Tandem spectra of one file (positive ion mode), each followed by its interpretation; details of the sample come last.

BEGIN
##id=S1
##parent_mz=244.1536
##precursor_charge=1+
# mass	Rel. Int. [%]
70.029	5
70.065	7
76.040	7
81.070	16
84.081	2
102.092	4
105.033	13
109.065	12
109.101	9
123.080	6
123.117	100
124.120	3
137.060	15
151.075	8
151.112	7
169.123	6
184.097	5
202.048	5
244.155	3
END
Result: Composition C12H22NO4+; not identified further. Class: Carboxylic acids and derivatives. Elutes at 1.5 min.
Peak formulas, by exact mass: 244.155 C12H22NO4+ precursor; 184.097 C9H14NO3+ (loss of C3H8O); 169.123 C10H17O2+ (loss of C2H5NO2); 151.112 C10H15O+ (loss of C2H7NO3); 151.075 C9H11O2+ (loss of C3H11NO2); 123.117 C9H15+; 123.080 C8H11O+; 109.101 C8H13+; 109.065 C7H9O+; 105.033 C7H5O+; 81.070 C6H9+; 76.040 C2H6NO2+; 70.065 C4H8N+; 70.029 C3H4NO+

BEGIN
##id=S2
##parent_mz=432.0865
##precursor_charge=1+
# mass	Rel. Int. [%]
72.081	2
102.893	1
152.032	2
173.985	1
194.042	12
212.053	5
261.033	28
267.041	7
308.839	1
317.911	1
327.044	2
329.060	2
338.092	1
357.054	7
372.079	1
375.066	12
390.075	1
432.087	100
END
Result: C14H23N3NaO7S2+; most likely C14H23N3O7S2 as [M+Na]+. No structure assigned. Elutes at 1.9 min.
Peak formulas, by exact mass: 432.087 C14H23N3NaO7S2+ precursor; 375.066 C12H20N2NaO6S2+ (loss of C2H3NO); 357.054 C12H18N2NaO5S2+ (loss of C2H5NO2); 329.060 C11H18N2NaO4S2+; 327.044 C11H16N2NaO4S2+; 267.041 C9H12N2NaO4S+; 173.985 C5H4NO4S+; 72.081 C4H10N+
Chance of each structure for C14H23N3O7S2 [M+Na]+: CCSSCC(NC(=O)CCC(NC(C)=O)C(=O)O)C(=O)NCC(=O)O (in silico) 0.20; other 0.80

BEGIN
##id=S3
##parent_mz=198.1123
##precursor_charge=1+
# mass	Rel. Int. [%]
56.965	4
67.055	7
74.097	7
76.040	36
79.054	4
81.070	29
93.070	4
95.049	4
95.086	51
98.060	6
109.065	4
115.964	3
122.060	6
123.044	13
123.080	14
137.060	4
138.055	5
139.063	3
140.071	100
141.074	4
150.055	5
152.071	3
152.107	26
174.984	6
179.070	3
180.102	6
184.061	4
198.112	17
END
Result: Composition C10H16NO3+; not identified further. Class: Carboxylic acids and derivatives. Elutes at 1.4 min.
Peak formulas, by exact mass: 198.112 C10H16NO3+ precursor; 180.102 C10H14NO2+ (loss of H2O); 152.107 C9H14NO+ (loss of CH2O2); 150.055 C8H8NO2+ (loss of C2H8O); 140.071 C7H10NO2+ (loss of C3H6O); 138.055 C7H8NO2+ (loss of C3H8O); 123.080 C8H11O+ (loss of C2H5NO2); 123.044 C7H7O2+ (loss of C3H9NO); 122.060 C7H8NO+ (loss of C3H8O2); 98.060 C5H8NO+; 95.086 C7H11+; 81.070 C6H9+; 79.054 C6H7+; 76.040 C2H6NO2+; 74.097 C4H12N+; 67.055 C5H7+

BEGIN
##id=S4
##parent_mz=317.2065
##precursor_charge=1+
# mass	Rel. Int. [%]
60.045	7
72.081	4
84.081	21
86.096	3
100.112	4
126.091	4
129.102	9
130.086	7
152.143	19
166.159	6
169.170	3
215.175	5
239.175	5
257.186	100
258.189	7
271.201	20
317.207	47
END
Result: C15H29N2O5+; most likely C15H28N2O5 as [M+H]+. No structure assigned. Class: Carboxylic acids and derivatives. Elutes at 1.9 min.
Peak formulas, by exact mass: 317.207 C15H29N2O5+ precursor; 271.201 C14H27N2O3+ (loss of CH2O2); 257.186 C13H25N2O3+ (loss of C2H4O2); 239.175 C13H23N2O2+ (loss of C2H6O3); 215.175 C11H23N2O2+; 166.159 C11H20N+; 152.143 C10H18N+; 130.086 C6H12NO2+; 129.102 C6H13N2O+; 126.091 C7H12NO+; 100.112 C6H14N+; 84.081 C5H10N+; 72.081 C4H10N+; 60.045 C2H6NO+

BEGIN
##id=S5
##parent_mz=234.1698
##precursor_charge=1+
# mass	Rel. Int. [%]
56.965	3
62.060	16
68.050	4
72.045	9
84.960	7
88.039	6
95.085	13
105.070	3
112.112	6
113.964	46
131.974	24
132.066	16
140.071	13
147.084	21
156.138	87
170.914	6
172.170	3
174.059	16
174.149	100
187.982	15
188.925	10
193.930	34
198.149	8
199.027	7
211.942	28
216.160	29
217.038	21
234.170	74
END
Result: Composition C11H24NO4+; not identified further. Elutes at 1.9 min.
Peak formulas, by exact mass: 234.170 C11H24NO4+ precursor; 216.160 C11H22NO3+ (loss of H2O); 198.149 C11H20NO2+ (loss of 2 H2O); 174.149 C9H20NO2+ (loss of C2H4O2); 156.138 C9H18NO+ (loss of C2H6O3); 132.066 C5H10NO3+; 112.112 C7H14N+; 95.085 C7H11+; 88.039 C3H6NO2+; 72.045 C3H6NO+; 62.060 C2H8NO+
Chance of each structure for C11H23NO4 [M+H]+: Sinbaglustat, CCCCCN1CC(O)C(O)C(O)C1CO 0.11; CCCCCC(O)C(CC(=O)O)NCCO (in silico) 0.04; other 0.85

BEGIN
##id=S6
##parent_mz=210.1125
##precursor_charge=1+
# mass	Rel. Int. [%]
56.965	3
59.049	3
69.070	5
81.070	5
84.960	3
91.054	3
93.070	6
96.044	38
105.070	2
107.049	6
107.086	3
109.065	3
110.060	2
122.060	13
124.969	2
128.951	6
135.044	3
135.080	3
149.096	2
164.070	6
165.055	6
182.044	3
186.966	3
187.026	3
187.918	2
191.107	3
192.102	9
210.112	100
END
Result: Composition C11H16NO3+; not identified further. Elutes at 1.4 min.
Peak formulas, by exact mass: 210.112 C11H16NO3+ precursor; 192.102 C11H14NO2+ (loss of H2O); 165.055 C9H9O3+ (loss of C2H7N); 164.070 C9H10NO2+ (loss of C2H6O); 149.096 C10H13O+ (loss of CH3NO2); 135.080 C9H11O+ (loss of C2H5NO2); 135.044 C8H7O2+ (loss of C3H9NO); 122.060 C7H8NO+ (loss of C4H8O2); 110.060 C6H8NO+; 109.065 C7H9O+; 107.086 C8H11+; 107.049 C7H7O+; 105.070 C8H9+; 96.044 C5H6NO+; 93.070 C7H9+; 91.054 C7H7+; 81.070 C6H9+; 69.070 C5H9+; 59.049 C3H7O+
Chance of each structure for C11H15NO3 [M+H]+: CN1C(=O)C2(C)C3CCC(O3)C2(C)C1=O 0.06; 4-methyl-2-(2-oxo-1-pyridinyl)pentanoic acid, CC(C)CC(C(=O)O)n1ccccc1=O 0.04; other 0.90

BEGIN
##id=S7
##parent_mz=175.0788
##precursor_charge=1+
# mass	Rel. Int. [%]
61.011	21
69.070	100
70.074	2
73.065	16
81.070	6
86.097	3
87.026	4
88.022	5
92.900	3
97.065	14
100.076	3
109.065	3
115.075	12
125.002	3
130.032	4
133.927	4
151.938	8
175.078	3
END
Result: Composition C8H15O2S+; not identified further. Elutes at 1.9 min.
Peak formulas, by exact mass: 175.078 C8H15O2S+ precursor; 115.075 C6H11O2+ (loss of C2H4S); 97.065 C6H9O+ (loss of C2H6OS); 87.026 C4H7S+ (loss of C4H8O2); 81.070 C6H9+ (loss of C2H6O2S); 73.065 C4H9O+; 69.070 C5H9+; 61.011 C2H5S+

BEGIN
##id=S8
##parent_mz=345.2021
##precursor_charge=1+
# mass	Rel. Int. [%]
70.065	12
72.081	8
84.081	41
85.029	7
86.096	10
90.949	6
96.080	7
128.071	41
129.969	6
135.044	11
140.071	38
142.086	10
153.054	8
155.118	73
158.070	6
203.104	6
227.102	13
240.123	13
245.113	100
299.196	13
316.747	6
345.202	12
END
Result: Formula only (level 4): C16H28N2O6, [M+H]+. Elutes at 1.7 min.
Peak formulas, by exact mass: 345.202 C16H29N2O6+ precursor; 299.196 C15H27N2O4+ (loss of CH2O2); 245.113 C10H17N2O5+; 240.123 C12H18NO4+; 227.102 C10H15N2O4+; 155.118 C8H15N2O+; 153.054 C8H9O3+; 142.086 C7H12NO2+; 140.071 C7H10NO2+; 135.044 C8H7O2+; 128.071 C6H10NO2+; 96.080 C6H10N+; 86.096 C5H12N+; 85.029 C4H5O2+; 84.081 C5H10N+; 72.081 C4H10N+; 70.065 C4H8N+

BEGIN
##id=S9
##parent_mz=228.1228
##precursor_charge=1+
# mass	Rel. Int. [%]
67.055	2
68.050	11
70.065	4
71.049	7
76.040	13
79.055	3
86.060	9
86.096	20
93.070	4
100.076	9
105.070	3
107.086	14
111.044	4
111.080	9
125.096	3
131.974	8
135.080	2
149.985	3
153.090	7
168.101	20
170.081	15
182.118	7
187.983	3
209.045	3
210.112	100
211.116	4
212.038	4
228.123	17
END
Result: C11H18NO4+; most likely C11H17NO4 as [M+H]+. No structure assigned. Elutes at 1.9 min.
Peak formulas, by exact mass: 228.123 C11H18NO4+ precursor; 210.112 C11H16NO3+ (loss of H2O); 182.118 C10H16NO2+ (loss of CH2O2); 170.081 C8H12NO3+ (loss of C3H6O); 168.101 C9H14NO2+ (loss of C2H4O2); 153.090 C9H13O2+ (loss of C2H5NO2); 111.080 C7H11O+; 107.086 C8H11+; 100.076 C5H10NO+; 86.096 C5H12N+; 86.060 C4H8NO+; 76.040 C2H6NO2+; 71.049 C4H7O+; 70.065 C4H8N+; 68.050 C4H6N+

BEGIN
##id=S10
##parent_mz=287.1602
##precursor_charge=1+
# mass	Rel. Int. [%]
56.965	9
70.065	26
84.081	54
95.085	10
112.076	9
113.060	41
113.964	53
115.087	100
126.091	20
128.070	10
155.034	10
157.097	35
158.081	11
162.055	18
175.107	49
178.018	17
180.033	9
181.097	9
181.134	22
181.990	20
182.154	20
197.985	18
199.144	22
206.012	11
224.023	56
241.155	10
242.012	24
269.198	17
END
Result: C13H23N2O5+; most likely C13H22N2O5 as [M+H]+. No structure assigned. Class: Carboxylic acids and derivatives. Elutes at 1.4 min.
Peak formulas, by exact mass: 241.155 C12H21N2O3+ (loss of CH2O2); 199.144 C10H19N2O2+ (loss of C3H4O3); 182.154 C11H20NO+; 181.134 C10H17N2O+; 181.097 C9H13N2O2+; 175.107 C7H15N2O3+; 158.081 C7H12NO3+; 157.097 C7H13N2O2+; 155.034 C7H7O4+; 128.070 C6H10NO2+; 126.091 C7H12NO+; 115.087 C5H11N2O+; 113.060 C6H9O2+; 112.076 C6H10NO+; 95.085 C7H11+; 84.081 C5H10N+; 70.065 C4H8N+
Chance of each structure for C13H22N2O5 [M+H]+: CC(=O)NC(CCCNC(=O)C=C(C)CCO)C(=O)O (in silico) 0.14; other 0.86

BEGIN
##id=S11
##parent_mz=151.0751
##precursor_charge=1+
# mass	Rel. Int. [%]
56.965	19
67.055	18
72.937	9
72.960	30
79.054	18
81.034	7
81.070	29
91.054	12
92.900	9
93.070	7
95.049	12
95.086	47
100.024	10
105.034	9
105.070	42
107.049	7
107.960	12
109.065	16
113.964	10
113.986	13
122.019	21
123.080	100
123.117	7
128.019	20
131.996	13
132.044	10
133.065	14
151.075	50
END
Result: Composition C9H11O2+; not identified further. Elutes at 1.7 min.
Peak formulas, by exact mass: 151.075 C9H11O2+ precursor; 133.065 C9H9O+ (loss of H2O); 123.080 C8H11O+ (loss of CO); 109.065 C7H9O+ (loss of C2H2O); 107.049 C7H7O+ (loss of C2H4O); 105.070 C8H9+ (loss of CH2O2); 105.034 C7H5O+ (loss of C2H6O); 95.086 C7H11+ (loss of C2O2); 95.049 C6H7O+ (loss of C3H4O); 93.070 C7H9+ (loss of C2H2O2); 91.054 C7H7+ (loss of C2H4O2); 81.070 C6H9+ (loss of C3H2O2); 81.034 C5H5O+ (loss of C4H6O); 79.054 C6H7+ (loss of C3H4O2); 67.055 C5H7+ (loss of C4H4O2)
Chance of each structure for C9H12O3 [M+H-H2O]+: 4-(cyclopenten-1-yl)-4-oxobutanoic acid, O=C(O)CCC(=O)C1=CCCC1 0.12; 3-(4-oxocyclohex-2-en-1-yl)propanoic acid, O=C(O)CCC1C=CC(=O)CC1 0.08; other 0.80

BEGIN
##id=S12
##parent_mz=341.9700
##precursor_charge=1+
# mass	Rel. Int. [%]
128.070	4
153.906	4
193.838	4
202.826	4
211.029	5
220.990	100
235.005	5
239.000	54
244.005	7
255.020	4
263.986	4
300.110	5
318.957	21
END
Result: Unassigned. Elutes at 1.7 min.

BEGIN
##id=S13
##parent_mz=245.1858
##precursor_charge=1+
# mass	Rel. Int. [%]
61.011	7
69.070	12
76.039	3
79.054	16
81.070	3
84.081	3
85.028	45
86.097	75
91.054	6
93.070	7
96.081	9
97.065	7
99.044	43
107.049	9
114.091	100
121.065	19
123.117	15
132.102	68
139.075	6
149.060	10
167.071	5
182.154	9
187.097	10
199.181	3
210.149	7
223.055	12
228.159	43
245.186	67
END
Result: C12H25N2O3+; most likely C12H24N2O3 as [M+H]+. No structure assigned. Class: Carboxylic acids and derivatives. Elutes at 1.9 min.
Peak formulas, by exact mass: 245.186 C12H25N2O3+ precursor; 228.159 C12H22NO3+ (loss of NH3); 210.149 C12H20NO2+ (loss of H2O + NH3); 182.154 C11H20NO+ (loss of CH5NO2); 132.102 C6H14NO2+; 123.117 C9H15+; 121.065 C8H9O+; 114.091 C6H12NO+; 107.049 C7H7O+; 99.044 C5H7O2+; 97.065 C6H9O+; 96.081 C6H10N+; 93.070 C7H9+; 91.054 C7H7+; 86.097 C5H12N+; 85.028 C4H5O2+; 79.054 C6H7+; 69.070 C5H9+
Chance of each structure for C12H24N2O3 [M+H]+: 2-(6-aminohexanoylamino)-4-methylpentanoic acid, CC(C)CC(NC(=O)CCCCCN)C(=O)O 0.21; 2-(6-aminohexanoylamino)-3-methylpentanoic acid, CCC(C)C(NC(=O)CCCCCN)C(=O)O 0.08; N-(6-aminohexanoyl)-6-aminohexanoic acid, NCCCCCC(=O)NCCCCCC(=O)O 0.07; other 0.64

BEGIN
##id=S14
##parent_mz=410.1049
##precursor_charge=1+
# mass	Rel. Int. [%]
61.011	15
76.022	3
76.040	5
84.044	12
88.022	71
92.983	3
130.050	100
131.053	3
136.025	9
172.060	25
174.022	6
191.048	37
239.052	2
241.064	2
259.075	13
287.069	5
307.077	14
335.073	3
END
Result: C14H24N3O7S2+; most likely C14H23N3O7S2 as [M+H]+. No structure assigned. Class: Carboxylic acids and derivatives. Elutes at 1.9 min.
Peak formulas, by exact mass: 307.077 C11H19N2O4S2+; 287.069 C11H15N2O5S+; 259.075 C10H15N2O4S+; 174.022 C6H8NO3S+; 172.060 C7H10NO4+; 130.050 C5H8NO3+; 88.022 C3H6NS+; 84.044 C4H6NO+; 76.040 C2H6NO2+; 61.011 C2H5S+
Chance of each structure for C14H23N3O7S2 [M+H]+: CSCSCC(NC(=O)CCC(NC(C)=O)C(=O)O)C(=O)NCC(=O)O (in silico) 0.21; CSCSCC(NC(=O)C(CCC(=O)O)NC(C)=O)C(=O)NCC(=O)O 0.08; other 0.71

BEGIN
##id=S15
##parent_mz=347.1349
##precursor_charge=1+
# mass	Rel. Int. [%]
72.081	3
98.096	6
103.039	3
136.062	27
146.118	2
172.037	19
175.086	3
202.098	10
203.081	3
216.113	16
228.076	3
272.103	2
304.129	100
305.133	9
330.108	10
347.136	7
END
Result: Composition C16H19N4O5+; not identified further. Elutes at 1.3 min.
Peak formulas, by exact mass: 347.136 C16H19N4O5+ precursor; 330.108 C16H16N3O5+ (loss of NH3); 304.129 C15H18N3O4+ (loss of HNCO); 216.113 C12H14N3O+; 202.098 C11H12N3O+; 98.096 C6H12N+

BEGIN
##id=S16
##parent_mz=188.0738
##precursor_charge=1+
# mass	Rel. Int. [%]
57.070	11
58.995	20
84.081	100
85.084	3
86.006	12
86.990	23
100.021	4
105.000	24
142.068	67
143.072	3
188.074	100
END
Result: C8H14NO2S+; most likely C8H13NO2S as [M+H]+. No structure assigned. Class: Carboxylic acids and derivatives. Elutes at 1.6 min.
Peak formulas, by exact mass: 188.074 C8H14NO2S+ precursor; 142.068 C7H12NS+ (loss of CH2O2); 105.000 C3H5O2S+ (loss of C5H9N); 100.021 C4H6NS+ (loss of C4H8O2); 86.990 C3H3OS+; 86.006 C3H4NS+; 84.081 C5H10N+; 58.995 C2H3S+; 57.070 C4H9+
Chance of each structure for C8H13NO2S [M+H]+: 2-butan-2-yl-4,5-dihydro-1,3-thiazole-4-carboxylic acid, CCC(C)C1=NC(C(=O)O)CS1 0.34; CCCCC1=NC(C(=O)O)CS1 (in silico) 0.11; other 0.55

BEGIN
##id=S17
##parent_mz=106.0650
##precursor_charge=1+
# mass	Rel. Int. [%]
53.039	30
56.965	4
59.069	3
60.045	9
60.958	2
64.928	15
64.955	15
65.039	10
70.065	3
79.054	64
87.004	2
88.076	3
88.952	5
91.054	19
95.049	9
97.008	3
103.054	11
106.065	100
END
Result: Composition C7H8N+; not identified further. Elutes at 1.4 min.
Peak formulas, by exact mass: 106.065 C7H8N+ precursor; 79.054 C6H7+ (loss of HCN); 65.039 C5H5+ (loss of C2H3N); 53.039 C4H5+ (loss of C3H3N)

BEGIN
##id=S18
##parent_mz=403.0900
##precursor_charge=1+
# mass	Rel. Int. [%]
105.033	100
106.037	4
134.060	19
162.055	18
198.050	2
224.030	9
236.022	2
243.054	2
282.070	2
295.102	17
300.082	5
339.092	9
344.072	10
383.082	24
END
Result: Unknown. Elutes at 1.5 min.

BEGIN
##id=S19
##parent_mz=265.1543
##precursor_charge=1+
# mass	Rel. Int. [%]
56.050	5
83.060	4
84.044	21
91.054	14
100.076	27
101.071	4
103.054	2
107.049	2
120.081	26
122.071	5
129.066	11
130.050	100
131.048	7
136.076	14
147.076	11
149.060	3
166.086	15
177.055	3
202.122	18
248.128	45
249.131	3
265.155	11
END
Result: Composition C14H21N2O3+; not identified further. Class: Carboxylic acids and derivatives. Elutes at 1.9 min.
Peak formulas, by exact mass: 265.155 C14H21N2O3+ precursor; 248.128 C14H18NO3+ (loss of NH3); 202.122 C13H16NO+ (loss of CH5NO2); 166.086 C9H12NO2+ (loss of C5H9NO); 147.076 C5H11N2O3+; 136.076 C8H10NO+; 131.048 C9H7O+; 130.050 C5H8NO3+; 129.066 C5H9N2O2+; 120.081 C8H10N+; 100.076 C5H10NO+; 91.054 C7H7+; 84.044 C4H6NO+; 83.060 C4H7N2+; 56.050 C3H6N+

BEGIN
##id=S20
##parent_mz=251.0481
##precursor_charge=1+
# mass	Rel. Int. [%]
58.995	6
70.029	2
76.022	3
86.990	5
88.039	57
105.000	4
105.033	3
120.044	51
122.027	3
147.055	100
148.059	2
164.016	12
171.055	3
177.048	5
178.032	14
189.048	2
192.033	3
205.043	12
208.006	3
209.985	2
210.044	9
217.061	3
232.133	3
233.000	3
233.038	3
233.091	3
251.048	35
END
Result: C11H11N2O3S+; most likely C11H10N2O3S as [M+H]+. No structure assigned. Elutes at 1.6 min.
Peak formulas, by exact mass: 251.048 C11H11N2O3S+ precursor; 205.043 C10H9N2OS+ (loss of CH2O2); 178.032 C9H8NOS+ (loss of C2H3NO2); 177.048 C9H9N2S+ (loss of C2H2O3); 164.016 C8H6NOS+ (loss of C3H5NO2); 147.055 C8H7N2O+; 120.044 C7H6NO+; 105.000 C3H5O2S+; 88.039 C3H6NO2+; 86.990 C3H3OS+; 58.995 C2H3S+
Chance of each structure for C11H10N2O3S [M+H]+: O=C(O)C1CSC2(N1)C(=O)Nc1ccccc12 0.26; O=C(O)C1CSC2Nc3ccccc3C(=O)N21 (in silico) 0.09; other 0.65

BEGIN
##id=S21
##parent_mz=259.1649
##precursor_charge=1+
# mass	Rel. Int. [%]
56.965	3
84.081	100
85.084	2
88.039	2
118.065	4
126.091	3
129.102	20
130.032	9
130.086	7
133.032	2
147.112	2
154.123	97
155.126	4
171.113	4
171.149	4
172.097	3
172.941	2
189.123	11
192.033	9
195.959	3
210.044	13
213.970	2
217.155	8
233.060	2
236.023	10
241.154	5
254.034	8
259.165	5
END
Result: C12H23N2O4+; most likely C12H22N2O4 as [M+H]+. No structure assigned. Class: Carboxylic acids and derivatives. Elutes at 1.7 min.
Peak formulas, by exact mass: 259.165 C12H23N2O4+ precursor; 241.154 C12H21N2O3+ (loss of H2O); 217.155 C10H21N2O3+ (loss of C2H2O); 189.123 C8H17N2O3+ (loss of C4H6O); 154.123 C9H16NO+; 130.086 C6H12NO2+; 129.102 C6H13N2O+; 84.081 C5H10N+
Chance of each structure for C12H22N2O4 [M+H]+: CCCC(=O)NCCCCC(NC(C)=O)C(=O)O (in silico) 0.20; CCCC(=O)NC(CCCCNC(C)=O)C(=O)O (in silico) 0.04; other 0.76

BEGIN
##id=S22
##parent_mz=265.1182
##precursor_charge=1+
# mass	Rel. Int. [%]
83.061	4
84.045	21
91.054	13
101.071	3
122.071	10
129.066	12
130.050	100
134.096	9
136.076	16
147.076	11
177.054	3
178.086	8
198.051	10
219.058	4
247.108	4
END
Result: Neutral formula C13H16N2O4 ([M+H]+); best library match Phenylacetylglutamine, SMILES N=C(O)CCC(N=C(O)Cc1ccccc1)C(=O)O. No standard was run, so an isomer is possible. (Organic acids and derivatives / Carboxylic acids and derivatives). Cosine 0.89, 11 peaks. Elutes at 1.8 min.
Peak formulas, by exact mass: 247.108 C13H15N2O3+ (loss of H2O); 147.076 C5H11N2O3+; 136.076 C8H10NO+ from *N=C(O)Cc1ccccc1; 130.050 C5H8NO3+ from *C(CCC(=N)O)C(=O)O; 129.066 C5H9N2O2+; 101.071 C4H9N2O+; 91.054 C7H7+ benzyl/tropylium; 84.045 C4H6NO+; 83.061 C4H7N2+

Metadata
Source: Mus musculus
Acquired on: Q Exactive
Sample metadata: extract: methanol-water (4:1); treatment: control (no sleep deprivation); strain: C57BL/6N; health: healthy; method: C18 reverse phase, positive mode, Q Exactive; material: serum
Project: ONR Primary - plasma
Tags: sleep, GNPS, plasma, metabolomics
